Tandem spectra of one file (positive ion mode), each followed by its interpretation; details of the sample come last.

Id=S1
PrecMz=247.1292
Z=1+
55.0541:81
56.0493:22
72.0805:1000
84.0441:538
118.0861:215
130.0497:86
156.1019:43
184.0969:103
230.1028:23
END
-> Composition C10H19N2O5+; not identified further. Likely class: Carboxylic acids and derivatives. Estimated probability 1.00. Elutes at 1.7 min.
Peaks: 55.0541 C4H7+; 72.0805 C4H10N+; 84.0441 C4H6NO+; 118.0861 C5H12NO2+; 130.0497 C5H8NO3+; 156.1019 C8H14NO2+; 184.0969 C9H14NO3+

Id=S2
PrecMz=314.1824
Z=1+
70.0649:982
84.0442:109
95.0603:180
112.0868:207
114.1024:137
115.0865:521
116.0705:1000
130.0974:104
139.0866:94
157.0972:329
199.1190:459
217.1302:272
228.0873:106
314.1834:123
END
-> Likely formula C13H23N5O4 ([M+H]+, ion C13H24N5O4+). Estimated probability 0.98. Elutes at 1.4 min.
Possible structures for C13H23N5O4 [M+H]+ (probability): 0.21 CC(=O)NC(CCCNC(=N)N)C(=O)N1CCCC1C(=O)O (in silico); 0.79 other
Peaks: 70.0649 C4H8N+; 84.0442 C4H6NO+; 95.0603 C5H7N2+; 112.0868 C5H10N3+; 114.1024 C5H12N3+; 115.0865 C5H11N2O+; 116.0705 C5H10NO2+; 130.0974 C5H12N3O+; 139.0866 C7H11N2O+; 157.0972 C7H13N2O2+; 199.1190 C8H15N4O2+; 314.1834 precursor

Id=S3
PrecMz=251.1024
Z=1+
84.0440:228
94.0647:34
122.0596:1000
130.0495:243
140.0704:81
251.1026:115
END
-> Composition C12H15N2O4+; not identified further. Likely class: Carboxylic acids and derivatives. Estimated probability 1.00. Elutes at 1.2 min.
Peaks: 84.0440 C4H6NO+; 122.0596 C7H8NO+; 130.0495 C5H8NO3+; 140.0704 C7H10NO2+; 251.1026 precursor

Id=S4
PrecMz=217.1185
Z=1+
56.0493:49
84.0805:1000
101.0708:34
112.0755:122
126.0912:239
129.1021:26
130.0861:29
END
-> Likely formula C9H16N2O4 ([M+H]+, ion C9H17N2O4+). Estimated probability 0.96. Elutes at 1.5 min.
Possible structures for C9H16N2O4 [M+H]+ (probability): 0.08 2,5-Bis(acetylamino)pentanoic acid, CC(=O)NCCCC(NC(C)=O)C(=O)O; 0.03 CCC(=O)NCCC(NC(C)=O)C(=O)O (in silico); 0.89 other
Peaks: 56.0493 C3H6N+; 84.0805 C5H10N+; 112.0755 C6H10NO+; 126.0912 C7H12NO+

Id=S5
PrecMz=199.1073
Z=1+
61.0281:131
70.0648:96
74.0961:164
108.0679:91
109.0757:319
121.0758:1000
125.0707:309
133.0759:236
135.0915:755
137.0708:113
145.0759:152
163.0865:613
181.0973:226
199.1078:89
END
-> Likely formula C9H14N2O3 ([M+H]+, ion C9H15N2O3+). Estimated probability 0.99. Elutes at 1.6 min.
Possible structures for C9H14N2O3 [M+H]+ (probability): 0.16 4-(6-methylpyrazin-2-yl)butane-1,2,3-triol, Cc1cncc(CC(O)C(O)CO)n1; 0.13 2-Methyl-3-(2',3',4'-trihydroxybutyl)pyrazine, Cc1nccnc1CC(O)C(O)CO; 0.71 other
Peaks: 61.0281 C2H5O2+; 70.0648 C4H8N+; 74.0961 C4H12N+; 109.0757 C6H9N2+; 121.0758 C7H9N2+; 125.0707 C6H9N2O+; 133.0759 C8H9N2+; 135.0915 C8H11N2+; 137.0708 C7H9N2O+; 145.0759 C9H9N2+; 163.0865 C9H11N2O+; 181.0973 C9H13N2O2+; 199.1078 precursor

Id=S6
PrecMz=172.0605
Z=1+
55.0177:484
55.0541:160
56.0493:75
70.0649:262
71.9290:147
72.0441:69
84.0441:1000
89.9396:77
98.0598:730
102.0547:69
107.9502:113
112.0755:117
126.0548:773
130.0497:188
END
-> Composition C7H10NO4+; not identified further. Estimated probability 1.00. Elutes at 1.3 min.
Peaks: 55.0177 C3H3O+; 55.0541 C4H7+; 56.0493 C3H6N+; 70.0649 C4H8N+; 72.0441 C3H6NO+; 84.0441 C4H6NO+; 98.0598 C5H8NO+; 102.0547 C4H8NO2+; 126.0548 C6H8NO2+; 130.0497 C5H8NO3+

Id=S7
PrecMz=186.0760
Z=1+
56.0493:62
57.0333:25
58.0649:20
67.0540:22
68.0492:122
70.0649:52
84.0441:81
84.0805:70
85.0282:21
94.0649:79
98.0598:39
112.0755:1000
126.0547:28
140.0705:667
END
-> Composition C8H12NO4+; not identified further. Estimated probability 1.00. Elutes at 1.3 min.
Peaks: 56.0493 C3H6N+; 68.0492 C4H6N+; 70.0649 C4H8N+; 84.0441 C4H6NO+; 84.0805 C5H10N+; 94.0649 C6H8N+; 112.0755 C6H10NO+; 140.0705 C7H10NO2+

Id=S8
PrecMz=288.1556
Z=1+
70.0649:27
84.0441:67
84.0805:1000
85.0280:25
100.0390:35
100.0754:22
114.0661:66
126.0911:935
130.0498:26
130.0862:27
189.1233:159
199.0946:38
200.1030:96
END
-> Likely formula C12H21N3O5 ([M+H]+, ion C12H22N3O5+). Likely class: Carboxylic acids and derivatives. Estimated probability 0.98. Elutes at 1.6 min.
Possible structures for C12H21N3O5 [M+H]+ (probability): 0.18 CC(=O)NCCCCC(NC(=O)CNC(C)=O)C(=O)O (in silico); 0.82 other
Peaks: 84.0441 C4H6NO+; 84.0805 C5H10N+; 114.0661 C4H8N3O+; 126.0911 C7H12NO+; 189.1233 C8H17N2O3+; 200.1030 C8H14N3O3+

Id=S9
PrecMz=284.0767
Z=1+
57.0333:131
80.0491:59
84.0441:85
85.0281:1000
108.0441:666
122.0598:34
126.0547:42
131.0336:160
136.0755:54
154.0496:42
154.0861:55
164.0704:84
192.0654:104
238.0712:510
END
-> Composition C12H14NO7+; not identified further. Estimated probability 0.99. Elutes at 1.2 min.
Peaks: 57.0333 C3H5O+; 80.0491 C5H6N+; 84.0441 C4H6NO+; 85.0281 C4H5O2+; 108.0441 C6H6NO+; 126.0547 C6H8NO2+; 131.0336 C5H7O4+; 136.0755 C8H10NO+; 154.0496 C7H8NO3+; 154.0861 C8H12NO2+; 164.0704 C9H10NO2+; 192.0654 C10H10NO3+; 238.0712 C11H12NO5+

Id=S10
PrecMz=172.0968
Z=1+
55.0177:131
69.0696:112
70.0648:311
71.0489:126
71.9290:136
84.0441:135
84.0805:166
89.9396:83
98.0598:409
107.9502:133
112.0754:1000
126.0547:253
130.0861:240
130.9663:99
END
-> Composition C8H14NO3+; not identified further. Estimated probability 0.97. Elutes at 1.3 min.
Peaks: 55.0177 C3H3O+; 69.0696 C5H9+; 70.0648 C4H8N+; 71.0489 C4H7O+; 84.0441 C4H6NO+; 84.0805 C5H10N+; 98.0598 C5H8NO+; 112.0754 C6H10NO+; 126.0547 C6H8NO2+; 130.0861 C6H12NO2+

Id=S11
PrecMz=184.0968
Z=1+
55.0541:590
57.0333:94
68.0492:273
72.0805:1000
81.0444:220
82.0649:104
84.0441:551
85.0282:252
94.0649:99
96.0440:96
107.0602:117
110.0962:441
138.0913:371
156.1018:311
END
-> Composition C9H14NO3+; not identified further. Estimated probability 0.98. Elutes at 1.7 min.
Peaks: 55.0541 C4H7+; 57.0333 C3H5O+; 68.0492 C4H6N+; 72.0805 C4H10N+; 82.0649 C5H8N+; 84.0441 C4H6NO+; 85.0282 C4H5O2+; 94.0649 C6H8N+; 96.0440 C5H6NO+; 110.0962 C7H12N+; 138.0913 C8H12NO+; 156.1018 C8H14NO2+

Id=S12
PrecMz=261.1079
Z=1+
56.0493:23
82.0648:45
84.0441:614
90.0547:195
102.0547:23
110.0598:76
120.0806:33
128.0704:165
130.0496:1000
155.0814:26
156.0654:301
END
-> Likely formula C10H16N2O6 ([M+H]+, ion C10H17N2O6+). Estimated probability 0.97. Elutes at 1.3 min.
Possible structures for C10H16N2O6 [M+H]+ (probability): 0.18 CC(=O)NC(CCC(=O)NC(C)C(=O)O)C(=O)O (in silico); 0.82 other
Peaks: 82.0648 C5H8N+; 84.0441 C4H6NO+; 90.0547 C3H8NO2+; 110.0598 C6H8NO+; 128.0704 C6H10NO2+; 130.0496 C5H8NO3+; 156.0654 C7H10NO3+

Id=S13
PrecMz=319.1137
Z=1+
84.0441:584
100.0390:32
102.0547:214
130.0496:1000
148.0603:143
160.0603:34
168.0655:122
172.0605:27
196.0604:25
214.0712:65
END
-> Likely formula C12H18N2O8 ([M+H]+, ion C12H19N2O8+). Likely class: Carboxylic acids and derivatives. Estimated probability 0.99. Elutes at 1.2 min.
Possible structures for C12H18N2O8 [M+H]+ (probability): 0.19 CC(=O)NC(CCC(=O)NC(CCC(=O)O)C(=O)O)C(=O)O (in silico); 0.04 CC(=O)NC(CCC(=O)O)C(=O)NC(CCC(=O)O)C(=O)O; 0.77 other
Peaks: 84.0441 C4H6NO+; 102.0547 C4H8NO2+; 130.0496 C5H8NO3+; 148.0603 C5H10NO4+; 168.0655 C8H10NO3+; 214.0712 C9H12NO5+

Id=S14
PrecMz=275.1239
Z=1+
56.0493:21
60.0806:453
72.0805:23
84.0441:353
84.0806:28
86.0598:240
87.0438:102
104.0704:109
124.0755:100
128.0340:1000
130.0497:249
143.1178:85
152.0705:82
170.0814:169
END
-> Likely formula C11H18N2O6 ([M+H]+, ion C11H19N2O6+). Estimated probability 0.99. Elutes at 1.5 min.
Peaks: 60.0806 C3H10N+; 84.0441 C4H6NO+; 86.0598 C4H8NO+; 87.0438 C4H7O2+; 104.0704 C4H10NO2+; 124.0755 C7H10NO+; 128.0340 C5H6NO3+; 130.0497 C5H8NO3+; 143.1178 C7H15N2O+; 152.0705 C8H10NO2+; 170.0814 C8H12NO3+

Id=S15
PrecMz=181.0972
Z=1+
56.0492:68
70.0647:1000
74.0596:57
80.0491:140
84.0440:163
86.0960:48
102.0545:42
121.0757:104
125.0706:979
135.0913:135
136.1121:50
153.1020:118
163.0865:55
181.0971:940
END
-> Composition C9H13N2O2+; not identified further. Estimated probability 0.99. Elutes at 1.7 min.
Peaks: 56.0492 C3H6N+; 70.0647 C4H8N+; 74.0596 C3H8NO+; 80.0491 C5H6N+; 84.0440 C4H6NO+; 102.0545 C4H8NO2+; 121.0757 C7H9N2+; 125.0706 C6H9N2O+; 135.0913 C8H11N2+; 153.1020 C8H13N2O+; 163.0865 C9H11N2O+; 181.0971 precursor

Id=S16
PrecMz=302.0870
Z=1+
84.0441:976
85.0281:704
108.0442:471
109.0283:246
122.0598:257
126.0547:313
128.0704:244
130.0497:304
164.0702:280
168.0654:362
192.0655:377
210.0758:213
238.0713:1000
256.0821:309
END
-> Likely formula C12H15NO8 ([M+H]+, ion C12H16NO8+). Estimated probability 0.93. Elutes at 1.2 min.
Peaks: 84.0441 C4H6NO+; 85.0281 C4H5O2+; 108.0442 C6H6NO+; 109.0283 C6H5O2+; 122.0598 C7H8NO+; 126.0547 C6H8NO2+; 128.0704 C6H10NO2+; 130.0497 C5H8NO3+; 164.0702 C9H10NO2+; 168.0654 C8H10NO3+; 192.0655 C10H10NO3+; 210.0758 C10H12NO4+; 238.0713 C11H12NO5+; 256.0821 C11H14NO6+

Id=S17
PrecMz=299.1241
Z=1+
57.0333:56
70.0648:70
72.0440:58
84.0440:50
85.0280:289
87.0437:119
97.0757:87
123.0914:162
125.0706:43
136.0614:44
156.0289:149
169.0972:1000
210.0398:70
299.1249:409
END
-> Composition C13H19N2O6+; not identified further. Estimated probability 1.00. Elutes at 1.1 min.
Peaks: 57.0333 C3H5O+; 70.0648 C4H8N+; 72.0440 C3H6NO+; 84.0440 C4H6NO+; 85.0280 C4H5O2+; 87.0437 C4H7O2+; 97.0757 C5H9N2+; 123.0914 C7H11N2+; 125.0706 C6H9N2O+; 156.0289 C6H6NO4+; 169.0972 C8H13N2O2+; 210.0398 C9H8NO5+; 299.1249 precursor

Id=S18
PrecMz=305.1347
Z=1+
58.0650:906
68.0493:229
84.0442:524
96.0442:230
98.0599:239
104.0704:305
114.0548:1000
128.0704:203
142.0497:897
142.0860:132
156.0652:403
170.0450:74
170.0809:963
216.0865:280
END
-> Likely formula C12H20N2O7 ([M+H]+, ion C12H21N2O7+). Likely class: Carboxylic acids and derivatives. Estimated probability 0.97. Elutes at 1.5 min.
Peaks: 58.0650 C3H8N+; 68.0493 C4H6N+; 84.0442 C4H6NO+; 96.0442 C5H6NO+; 98.0599 C5H8NO+; 104.0704 C4H10NO2+; 114.0548 C5H8NO2+; 128.0704 C6H10NO2+; 142.0497 C6H8NO3+; 142.0860 C7H12NO2+; 156.0652 C7H10NO3+; 170.0450 C7H8NO4+; 170.0809 C8H12NO3+; 216.0865 C9H14NO5+

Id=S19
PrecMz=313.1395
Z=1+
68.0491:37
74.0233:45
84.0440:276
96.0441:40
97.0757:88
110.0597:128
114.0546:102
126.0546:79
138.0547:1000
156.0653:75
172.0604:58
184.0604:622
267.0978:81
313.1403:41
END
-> Composition C14H21N2O6+; not identified further. Estimated probability 0.98. Elutes at 1.6 min.
Peaks: 74.0233 C2H4NO2+; 84.0440 C4H6NO+; 96.0441 C5H6NO+; 97.0757 C5H9N2+; 110.0597 C6H8NO+; 114.0546 C5H8NO2+; 126.0546 C6H8NO2+; 138.0547 C7H8NO2+; 156.0653 C7H10NO3+; 172.0604 C7H10NO4+; 184.0604 C8H10NO4+; 267.0978 C12H15N2O5+; 313.1403 precursor

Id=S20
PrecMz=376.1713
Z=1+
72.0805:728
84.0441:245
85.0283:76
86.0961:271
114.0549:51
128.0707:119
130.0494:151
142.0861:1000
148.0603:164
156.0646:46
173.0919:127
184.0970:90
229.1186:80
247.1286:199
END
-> Likely formula C15H25N3O8 ([M+H]+, ion C15H26N3O8+). Estimated probability 0.97. Elutes at 1.4 min.
Possible structures for C15H25N3O8 [M+H]+ (probability): 0.20 Val-Glu-Glu, CC(C)C(N)C(=O)NC(CCC(=O)O)C(=O)NC(CCC(=O)O)C(=O)O; 0.80 other
Peaks: 72.0805 C4H10N+; 84.0441 C4H6NO+; 85.0283 C4H5O2+; 86.0961 C5H12N+; 114.0549 C5H8NO2+; 128.0707 C6H10NO2+; 130.0494 C5H8NO3+; 142.0861 C7H12NO2+; 148.0603 C5H10NO4+; 156.0646 C7H10NO3+; 173.0919 C7H13N2O3+; 184.0970 C9H14NO3+; 229.1186 C10H17N2O4+; 247.1286 C10H19N2O5+

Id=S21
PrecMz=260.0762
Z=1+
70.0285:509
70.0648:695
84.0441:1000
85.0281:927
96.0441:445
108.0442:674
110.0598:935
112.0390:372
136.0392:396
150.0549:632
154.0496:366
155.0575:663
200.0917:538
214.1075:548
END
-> Composition C10H14NO7+; not identified further. Likely class: Carboxylic acids and derivatives. Estimated probability 0.95. Elutes at 1.3 min.
Peaks: 70.0285 C3H4NO+; 70.0648 C4H8N+; 84.0441 C4H6NO+; 85.0281 C4H5O2+; 96.0441 C5H6NO+; 108.0442 C6H6NO+; 110.0598 C6H8NO+; 112.0390 C5H6NO2+; 136.0392 C7H6NO2+; 150.0549 C8H8NO2+; 154.0496 C7H8NO3+; 155.0575 C7H9NO3+•

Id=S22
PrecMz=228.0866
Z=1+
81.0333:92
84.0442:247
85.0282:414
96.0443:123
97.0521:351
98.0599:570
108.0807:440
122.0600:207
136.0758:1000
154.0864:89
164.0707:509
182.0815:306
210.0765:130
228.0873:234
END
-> Composition C10H14NO5+; not identified further. Estimated probability 1.00. Elutes at 1.5 min.
Peaks: 81.0333 C5H5O+; 84.0442 C4H6NO+; 85.0282 C4H5O2+; 96.0443 C5H6NO+; 98.0599 C5H8NO+; 108.0807 C7H10N+; 122.0600 C7H8NO+; 136.0758 C8H10NO+; 154.0864 C8H12NO2+; 164.0707 C9H10NO2+; 182.0815 C9H12NO3+; 210.0765 C10H12NO4+; 228.0873 precursor

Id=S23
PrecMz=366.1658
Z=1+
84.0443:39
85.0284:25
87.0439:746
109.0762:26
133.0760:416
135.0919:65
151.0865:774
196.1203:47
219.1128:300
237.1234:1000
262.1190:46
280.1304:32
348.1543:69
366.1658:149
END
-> Best formula C17H23N3O6 as [M+H]+; not identified further. Elutes at 1.2 min.
Peaks: 87.0439 C4H7O2+; 133.0760 C8H9N2+; 135.0919 C8H11N2+; 151.0865 C8H11N2O+; 219.1128 C12H15N2O2+; 237.1234 C12H17N2O3+; 262.1190 C13H16N3O3+; 348.1543 C17H22N3O5+; 366.1658 precursor

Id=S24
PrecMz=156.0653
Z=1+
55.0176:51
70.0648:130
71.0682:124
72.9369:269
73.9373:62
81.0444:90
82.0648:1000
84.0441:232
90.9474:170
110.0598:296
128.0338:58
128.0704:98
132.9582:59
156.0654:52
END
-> Composition C7H10NO3+; not identified further. Possibly formed in the source. Estimated probability 0.99. Elutes at 1.3 min.
Peaks: 55.0176 C3H3O+; 70.0648 C4H8N+; 82.0648 C5H8N+; 84.0441 C4H6NO+; 110.0598 C6H8NO+; 128.0338 C5H6NO3+; 128.0704 C6H10NO2+; 156.0654 precursor

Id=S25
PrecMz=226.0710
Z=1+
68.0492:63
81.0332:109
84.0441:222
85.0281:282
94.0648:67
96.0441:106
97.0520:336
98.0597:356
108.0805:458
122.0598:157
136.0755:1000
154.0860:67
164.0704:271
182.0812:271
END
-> Best ion formula, uncertain: C10H12NO5+. Estimated probability 0.81. Elutes at 1.4 min.
Peaks: 68.0492 C4H6N+; 81.0332 C5H5O+; 84.0441 C4H6NO+; 85.0281 C4H5O2+; 94.0648 C6H8N+; 96.0441 C5H6NO+; 98.0597 C5H8NO+; 108.0805 C7H10N+; 122.0598 C7H8NO+; 136.0755 C8H10NO+; 154.0860 C8H12NO2+; 164.0704 C9H10NO2+; 182.0812 C9H12NO3+

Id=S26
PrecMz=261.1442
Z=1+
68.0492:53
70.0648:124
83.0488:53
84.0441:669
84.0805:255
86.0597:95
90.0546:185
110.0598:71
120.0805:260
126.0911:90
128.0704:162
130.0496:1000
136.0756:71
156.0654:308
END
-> Likely formula C11H20N2O5 ([M+H]+, ion C11H21N2O5+). Estimated probability 0.92. Elutes at 1.1 min.
Possible structures for C11H20N2O5 [M+H]+ (probability): 0.08 CC(C)NC(CCC(=O)NC(C)C(=O)O)C(=O)O (in silico); 0.03 CC(C)CC(NC(CCC(N)=O)C(=O)O)C(=O)O; 0.89 other
Peaks: 68.0492 C4H6N+; 70.0648 C4H8N+; 83.0488 C5H7O+; 84.0441 C4H6NO+; 84.0805 C5H10N+; 86.0597 C4H8NO+; 90.0546 C3H8NO2+; 110.0598 C6H8NO+; 120.0805 C8H10N+; 126.0911 C7H12NO+; 128.0704 C6H10NO2+; 130.0496 C5H8NO3+; 136.0756 C8H10NO+; 156.0654 C7H10NO3+

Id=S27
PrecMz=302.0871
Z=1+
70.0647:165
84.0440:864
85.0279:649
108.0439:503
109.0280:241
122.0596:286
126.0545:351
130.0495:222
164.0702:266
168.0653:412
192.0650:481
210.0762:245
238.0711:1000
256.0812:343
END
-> Likely formula C12H15NO8 ([M+H]+, ion C12H16NO8+). Likely class: Carboxylic acids and derivatives. Estimated probability 0.94. Elutes at 1.6 min.
Peaks: 70.0647 C4H8N+; 84.0440 C4H6NO+; 85.0279 C4H5O2+; 108.0439 C6H6NO+; 109.0280 C6H5O2+; 122.0596 C7H8NO+; 126.0545 C6H8NO2+; 130.0495 C5H8NO3+; 164.0702 C9H10NO2+; 168.0653 C8H10NO3+; 192.0650 C10H10NO3+; 210.0762 C10H12NO4+; 238.0711 C11H12NO5+; 256.0812 C11H14NO6+

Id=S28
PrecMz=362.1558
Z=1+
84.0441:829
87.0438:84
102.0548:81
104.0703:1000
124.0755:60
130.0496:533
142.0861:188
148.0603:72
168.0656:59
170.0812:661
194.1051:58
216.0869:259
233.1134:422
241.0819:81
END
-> Likely formula C14H23N3O8 ([M+H]+, ion C14H24N3O8+). Likely class: Carboxylic acids and derivatives. Estimated probability 0.97. Elutes at 1.4 min.
Peaks: 84.0441 C4H6NO+; 87.0438 C4H7O2+; 102.0548 C4H8NO2+; 104.0703 C4H10NO2+; 124.0755 C7H10NO+; 130.0496 C5H8NO3+; 142.0861 C7H12NO2+; 148.0603 C5H10NO4+; 168.0656 C8H10NO3+; 170.0812 C8H12NO3+; 216.0869 C9H14NO5+; 233.1134 C9H17N2O5+; 241.0819 C10H13N2O5+

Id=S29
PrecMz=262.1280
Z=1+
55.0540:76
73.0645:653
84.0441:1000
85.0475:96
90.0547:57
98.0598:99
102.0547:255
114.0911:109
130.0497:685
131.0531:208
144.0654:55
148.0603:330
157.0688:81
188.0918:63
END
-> Likely formula C11H19NO6 ([M+H]+, ion C11H20NO6+). Likely class: Carboxylic acids and derivatives. Estimated probability 0.99. Elutes at 1.3 min.
Peaks: 55.0540 C4H7+; 73.0645 C4H9O+; 84.0441 C4H6NO+; 90.0547 C3H8NO2+; 98.0598 C5H8NO+; 102.0547 C4H8NO2+; 114.0911 C6H12NO+; 130.0497 C5H8NO3+; 144.0654 C6H10NO3+; 148.0603 C5H10NO4+; 188.0918 C8H14NO4+

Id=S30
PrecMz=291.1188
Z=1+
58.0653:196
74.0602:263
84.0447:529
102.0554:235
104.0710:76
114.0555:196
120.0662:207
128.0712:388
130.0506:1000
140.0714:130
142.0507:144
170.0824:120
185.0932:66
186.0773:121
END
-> Likely formula C11H18N2O7 ([M+H]+, ion C11H19N2O7+). Estimated probability 0.98. Elutes at 1.2 min.
Possible structures for C11H18N2O7 [M+H]+ (probability): 0.13 CC(=O)NC(CCC(=O)NC(C(=O)O)C(C)O)C(=O)O (in silico); 0.87 other
Peaks: 58.0653 C3H8N+; 74.0602 C3H8NO+; 84.0447 C4H6NO+; 102.0554 C4H8NO2+; 104.0710 C4H10NO2+; 114.0555 C5H8NO2+; 120.0662 C4H10NO3+; 128.0712 C6H10NO2+; 130.0506 C5H8NO3+

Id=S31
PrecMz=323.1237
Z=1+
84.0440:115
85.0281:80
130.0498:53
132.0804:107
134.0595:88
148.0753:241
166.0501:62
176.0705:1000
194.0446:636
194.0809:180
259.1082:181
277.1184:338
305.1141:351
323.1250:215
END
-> Composition C15H19N2O6+; not identified further. Estimated probability 0.98. Elutes at 1.6 min.
Peaks: 84.0440 C4H6NO+; 85.0281 C4H5O2+; 130.0498 C5H8NO3+; 132.0804 C9H10N+; 134.0595 C8H8NO+; 148.0753 C9H10NO+; 166.0501 C8H8NO3+; 176.0705 C10H10NO2+; 194.0446 C9H8NO4+; 194.0809 C10H12NO3+; 259.1082 C14H15N2O3+; 277.1184 C14H17N2O4+; 323.1250 precursor

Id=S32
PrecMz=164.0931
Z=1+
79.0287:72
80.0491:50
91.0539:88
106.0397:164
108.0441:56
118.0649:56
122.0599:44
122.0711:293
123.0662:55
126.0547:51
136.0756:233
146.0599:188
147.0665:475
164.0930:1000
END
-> Likely formula C7H9N5 ([M+H]+, ion C7H10N5+). Estimated probability 0.96. Elutes at 1.2 min.
Peaks: 79.0287 C4H3N2+; 80.0491 C5H6N+; 106.0397 C5H4N3+; 122.0711 C6H8N3+; 123.0662 C5H7N4+; 147.0665 C7H7N4+; 164.0930 precursor

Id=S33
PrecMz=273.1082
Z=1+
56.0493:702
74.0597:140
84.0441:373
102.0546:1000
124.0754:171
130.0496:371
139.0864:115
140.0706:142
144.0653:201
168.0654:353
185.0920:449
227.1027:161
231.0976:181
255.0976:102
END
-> Composition C11H17N2O6+; not identified further. Estimated probability 1.00. Elutes at 1.2 min.
Peaks: 56.0493 C3H6N+; 74.0597 C3H8NO+; 84.0441 C4H6NO+; 102.0546 C4H8NO2+; 124.0754 C7H10NO+; 130.0496 C5H8NO3+; 139.0864 C7H11N2O+; 140.0706 C7H10NO2+; 144.0653 C6H10NO3+; 168.0654 C8H10NO3+; 185.0920 C8H13N2O3+; 227.1027 C10H15N2O4+; 231.0976 C9H15N2O5+; 255.0976 C11H15N2O5+

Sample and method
Species: Amycolatopsis japonicum
MS platform: Orbitrap ID-X
Preparation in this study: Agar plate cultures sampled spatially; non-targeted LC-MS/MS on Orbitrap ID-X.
Run details: setting: agar plate
Title: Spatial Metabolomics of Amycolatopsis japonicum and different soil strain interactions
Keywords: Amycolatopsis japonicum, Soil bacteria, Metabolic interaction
